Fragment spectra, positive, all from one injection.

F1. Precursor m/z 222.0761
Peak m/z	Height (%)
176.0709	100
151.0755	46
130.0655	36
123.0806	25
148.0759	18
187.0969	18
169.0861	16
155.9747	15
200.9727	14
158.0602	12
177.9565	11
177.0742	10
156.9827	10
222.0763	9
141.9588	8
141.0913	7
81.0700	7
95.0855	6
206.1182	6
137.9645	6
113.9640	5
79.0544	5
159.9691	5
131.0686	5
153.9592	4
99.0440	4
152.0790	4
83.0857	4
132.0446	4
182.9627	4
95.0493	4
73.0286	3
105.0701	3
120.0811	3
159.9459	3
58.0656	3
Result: Ion C11H12NO4+, likely [M+H]+ of C11H11NO4; structure open. RT 2.2 min.
Peak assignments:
79.0544 C6H7+
81.0700 C6H9+
99.0440 C5H7O2+
123.0806 C8H11O+ (C3HNO3 lost)
130.0655 C9H8N+ (C2H4O4 lost)
132.0446 C8H6NO+ (C3H6O3 lost)
148.0759 C9H10NO+ (C2H2O3 lost)
151.0755 C9H11O2+ (C2HNO2 lost)
158.0602 C10H8NO+ (CH2O2 + H2O lost)
176.0709 C10H10NO2+ (CH2O2 lost)
222.0763 precursor

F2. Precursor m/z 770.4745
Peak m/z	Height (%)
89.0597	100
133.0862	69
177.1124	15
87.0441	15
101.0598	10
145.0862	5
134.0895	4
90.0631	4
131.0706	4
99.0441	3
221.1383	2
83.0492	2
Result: Ion C33H72NO18+, likely [M+NH4]+ of C33H68O18; structure open. RT 2.9 min.
Peak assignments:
87.0441 C4H7O2+
89.0597 C4H9O2+
101.0598 C5H9O2+
133.0862 C6H13O3+
145.0862 C7H13O3+
177.1124 C8H17O4+
Candidates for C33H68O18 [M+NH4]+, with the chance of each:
OCCOCCOCCOCCOCCOCC(COCCOCCOCCOCCOCCO)OCCOCCOCCOCCOCCO (0.13)
not listed (0.87)

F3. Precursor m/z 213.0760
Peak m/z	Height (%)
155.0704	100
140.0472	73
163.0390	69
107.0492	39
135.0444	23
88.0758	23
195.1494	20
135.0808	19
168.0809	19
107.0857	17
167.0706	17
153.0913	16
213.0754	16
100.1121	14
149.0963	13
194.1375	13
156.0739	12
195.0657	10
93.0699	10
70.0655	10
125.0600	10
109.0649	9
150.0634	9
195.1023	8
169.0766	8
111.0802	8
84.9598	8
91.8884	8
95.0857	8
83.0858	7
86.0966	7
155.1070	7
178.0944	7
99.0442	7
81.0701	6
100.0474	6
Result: Formula only (level 4): C10H12O5, [M+H]+. RT 2.1 min.
Peak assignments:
81.0701 C6H9+
83.0858 C6H11+
93.0699 C7H9+
95.0857 C7H11+
99.0442 C5H7O2+
107.0492 C7H7O+
107.0857 C8H11+
109.0649 C7H9O+
111.0802 C7H11O+
125.0600 C7H9O2+ (C3H4O3 lost)
135.0444 C8H7O2+ (C2H6O3 lost)
135.0808 C9H11O+ (CH2O4 lost)
140.0472 C7H8O3+•
155.0704 C8H11O3+ (C2H2O2 lost)
163.0390 C9H7O3+ (CH6O2 lost)
167.0706 C9H11O3+ (CH2O2 lost)
195.0657 C10H11O4+ (H2O lost)
213.0754 precursor

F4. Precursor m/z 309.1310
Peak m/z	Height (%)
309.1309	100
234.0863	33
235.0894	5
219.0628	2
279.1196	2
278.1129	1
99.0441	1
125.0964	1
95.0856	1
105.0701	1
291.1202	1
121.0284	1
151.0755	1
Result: Ion C14H22NaO6+, likely [M+Na]+ of C14H22O6; structure open. RT 2.6 min.
Peak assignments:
219.0628 C10H12NaO4+ (C4H10O2 lost)
234.0863 C11H15NaO4+•
309.1309 precursor
Candidates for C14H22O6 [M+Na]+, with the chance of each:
COc1cc(CCCO)cc(OC)c1OC(CO)CO (0.48)
not listed (0.52)

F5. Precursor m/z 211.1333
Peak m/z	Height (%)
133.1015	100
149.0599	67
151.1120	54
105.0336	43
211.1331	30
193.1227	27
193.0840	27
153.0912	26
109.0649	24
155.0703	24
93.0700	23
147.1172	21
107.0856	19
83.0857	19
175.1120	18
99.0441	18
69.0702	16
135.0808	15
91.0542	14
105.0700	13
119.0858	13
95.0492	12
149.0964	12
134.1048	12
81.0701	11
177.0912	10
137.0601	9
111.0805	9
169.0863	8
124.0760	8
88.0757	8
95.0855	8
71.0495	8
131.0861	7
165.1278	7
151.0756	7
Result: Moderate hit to Jasmonic acid, CCC=CCC1C(=O)CCC1CC(=O)O; C12H18O3 as [M+H]+. The formula is firmer than the structure. Belongs to Lipids and lipid-like molecules / Fatty Acyls. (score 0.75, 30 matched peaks). RT 2.5 min.
Peak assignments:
69.0702 C5H9+
71.0495 C4H7O+
81.0701 C6H9+
83.0857 C6H11+
91.0542 C7H7+
93.0700 C7H9+
95.0492 C6H7O+
95.0855 C7H11+
105.0700 C8H9+
107.0856 C8H11+
109.0649 C7H9O+
119.0858 C9H11+ (C3H8O3 lost)
131.0861 C10H11+ (C2H8O3 lost)
133.1015 C10H13+ (C2H6O3 lost)
137.0601 C8H9O2+ (C4H10O lost)
147.1172 C11H15+ (CH2O2 + H2O lost)
149.0964 C10H13O+ (C2H6O2 lost)
151.0756 C9H11O2+ (C3H8O lost)
151.1120 C10H15O+ (C2H4O2 lost)
155.0703 C8H11O3+ (C4H8 lost)
165.1278 C11H17O+ (CH2O2 lost)
169.0863 C9H13O3+ (C3H6 lost)
175.1120 C12H15O+ (2 H2O lost)
193.1227 C12H17O2+ (H2O lost)
211.1331 precursor

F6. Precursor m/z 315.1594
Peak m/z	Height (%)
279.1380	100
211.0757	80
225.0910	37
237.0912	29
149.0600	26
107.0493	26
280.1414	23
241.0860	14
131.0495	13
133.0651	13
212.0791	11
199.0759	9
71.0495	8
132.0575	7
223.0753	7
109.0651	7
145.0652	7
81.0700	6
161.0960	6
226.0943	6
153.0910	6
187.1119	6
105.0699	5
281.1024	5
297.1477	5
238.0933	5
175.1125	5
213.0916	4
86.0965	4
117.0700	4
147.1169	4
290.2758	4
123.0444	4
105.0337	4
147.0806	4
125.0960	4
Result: The ion is C19H23O4+. RT 3.3 min.
Peak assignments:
71.0495 C4H7O+
81.0700 C6H9+
105.0699 C8H9+
107.0493 C7H7O+
109.0651 C7H9O+
117.0700 C9H9+
131.0495 C9H7O+
133.0651 C9H9O+
145.0652 C10H9O+
147.1169 C11H15+
149.0600 C9H9O2+
153.0910 C9H13O2+
161.0960 C11H13O+
175.1125 C12H15O+
187.1119 C13H15O+
199.0759 C13H11O2+
211.0757 C14H11O2+
213.0916 C14H13O2+
225.0910 C15H13O2+ (C4H10O2 lost)
237.0912 C16H13O2+ (C3H10O2 lost)
241.0860 C15H13O3+ (C4H10O lost)
279.1380 C19H19O2+ (2 H2O lost)

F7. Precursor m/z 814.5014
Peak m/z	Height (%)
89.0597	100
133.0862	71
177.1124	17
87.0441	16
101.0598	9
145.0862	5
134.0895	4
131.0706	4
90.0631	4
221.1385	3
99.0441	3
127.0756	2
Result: Ion C35H76NO19+, likely [M+NH4]+ of C35H72O19; structure open. RT 2.9 min.
Peak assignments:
87.0441 C4H7O2+
89.0597 C4H9O2+
101.0598 C5H9O2+
131.0706 C6H11O3+
133.0862 C6H13O3+
145.0862 C7H13O3+
177.1124 C8H17O4+
Candidates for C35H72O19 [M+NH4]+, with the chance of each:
OCCOCCOCCOCCOCCOCCOCCOCCOCCOCCOCCOCCOCCOCCOCCOCCOCC(O)CO (in silico) (0.08)
OCCOCCOCCOCCOCC(COCCOCCOCCO)(COCCOCCOCCOCCO)COCCOCCOCCOCCO (0.05)
not listed (0.87)

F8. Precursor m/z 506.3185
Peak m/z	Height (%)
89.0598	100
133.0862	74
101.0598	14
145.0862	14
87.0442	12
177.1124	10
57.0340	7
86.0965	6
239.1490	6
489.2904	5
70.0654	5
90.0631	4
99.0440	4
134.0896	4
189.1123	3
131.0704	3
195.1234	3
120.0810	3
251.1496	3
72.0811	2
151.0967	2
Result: The ion is C21H48NO12+. RT 2.5 min.
Peak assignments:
57.0340 C3H5O+
87.0442 C4H7O2+
89.0598 C4H9O2+
101.0598 C5H9O2+
133.0862 C6H13O3+
145.0862 C7H13O3+
177.1124 C8H17O4+
239.1490 C10H23O6+
489.2904 C21H45O12+ (NH3 lost)

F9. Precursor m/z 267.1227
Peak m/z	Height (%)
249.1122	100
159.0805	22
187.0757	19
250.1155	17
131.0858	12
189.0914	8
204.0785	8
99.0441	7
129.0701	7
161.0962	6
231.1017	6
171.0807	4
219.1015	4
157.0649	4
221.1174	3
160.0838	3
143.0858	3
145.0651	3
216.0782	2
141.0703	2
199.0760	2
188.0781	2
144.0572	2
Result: Ion C14H19O5+, likely [M+H]+ of C14H18O5; structure open. RT 2.8 min.
Peak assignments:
99.0441 C5H7O2+
129.0701 C10H9+
131.0858 C10H11+
159.0805 C11H11O+
161.0962 C11H13O+
171.0807 C12H11O+ (C2H8O4 lost)
187.0757 C12H11O2+ (C2H8O3 lost)
189.0914 C12H13O2+ (C2H6O3 lost)
231.1017 C14H15O3+ (2 H2O lost)
249.1122 C14H17O4+ (H2O lost)

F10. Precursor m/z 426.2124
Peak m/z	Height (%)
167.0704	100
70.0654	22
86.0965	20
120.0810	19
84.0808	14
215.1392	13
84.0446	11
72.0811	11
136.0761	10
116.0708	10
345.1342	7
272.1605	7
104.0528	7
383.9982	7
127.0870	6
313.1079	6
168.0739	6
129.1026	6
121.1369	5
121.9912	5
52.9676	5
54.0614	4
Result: The ion is C21H32NO8+. RT 2.2 min.
Peak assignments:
167.0704 C9H11O3+
313.1079 C18H17O5+
345.1342 C19H21O6+ (C2H11NO2 lost)

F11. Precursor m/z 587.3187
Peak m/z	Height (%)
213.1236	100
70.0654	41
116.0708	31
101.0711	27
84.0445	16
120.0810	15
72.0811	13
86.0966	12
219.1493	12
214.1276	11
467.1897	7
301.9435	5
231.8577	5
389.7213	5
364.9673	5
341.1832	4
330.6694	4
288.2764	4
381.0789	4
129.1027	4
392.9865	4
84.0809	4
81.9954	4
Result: Ion C29H43N6O7+, likely [M+H]+ of C29H42N6O7; structure open. Likely class: Polypeptides. RT 2.5 min.
Peak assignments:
70.0654 C4H8N+
72.0811 C4H10N+
84.0445 C4H6NO+
84.0809 C5H10N+
86.0966 C5H12N+
101.0711 C4H9N2O+
116.0708 C5H10NO2+
120.0810 C8H10N+
129.1027 C6H13N2O+
213.1236 C10H17N2O3+
219.1493 C13H19N2O+
288.2764 C14H34N5O+
341.1832 C15H25N4O5+
Candidates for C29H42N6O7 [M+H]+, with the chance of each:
CC(C)C(NC(=O)C(N)Cc1ccccc1)C(=O)NC(CCC(N)=O)C(=O)N1CCCC1C(=O)N1CCCC1C(=O)O (in silico) (0.15)
not listed (0.85)

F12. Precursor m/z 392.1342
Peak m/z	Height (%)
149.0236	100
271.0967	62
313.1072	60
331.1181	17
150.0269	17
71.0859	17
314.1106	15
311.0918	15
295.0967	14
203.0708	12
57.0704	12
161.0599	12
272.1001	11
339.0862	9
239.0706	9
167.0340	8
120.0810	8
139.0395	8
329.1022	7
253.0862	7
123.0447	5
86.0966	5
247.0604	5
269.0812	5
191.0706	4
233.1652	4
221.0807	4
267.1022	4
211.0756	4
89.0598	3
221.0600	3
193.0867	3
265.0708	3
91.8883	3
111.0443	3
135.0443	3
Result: Ion C19H22NO8+, likely [M+NH4]+ of C19H18O8; structure open. RT 3.1 min.
Peak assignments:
57.0704 C4H9+
71.0859 C5H11+
123.0447 C7H7O2+
139.0395 C7H7O3+
149.0236 C8H5O3+
161.0599 C10H9O2+
167.0340 C8H7O4+
191.0706 C11H11O3+
203.0708 C12H11O3+
239.0706 C15H11O3+
247.0604 C13H11O5+
253.0862 C16H13O3+
269.0812 C16H13O4+
271.0967 C16H15O4+
295.0967 C18H15O4+ (CH7NO4 lost)
311.0918 C18H15O5+ (CH7NO3 lost)
313.1072 C18H17O5+ (CH5NO3 lost)
329.1022 C18H17O6+ (CH5NO2 lost)
331.1181 C18H19O6+ (CH3NO2 lost)
339.0862 C19H15O6+ (2 H2O + NH3 lost)

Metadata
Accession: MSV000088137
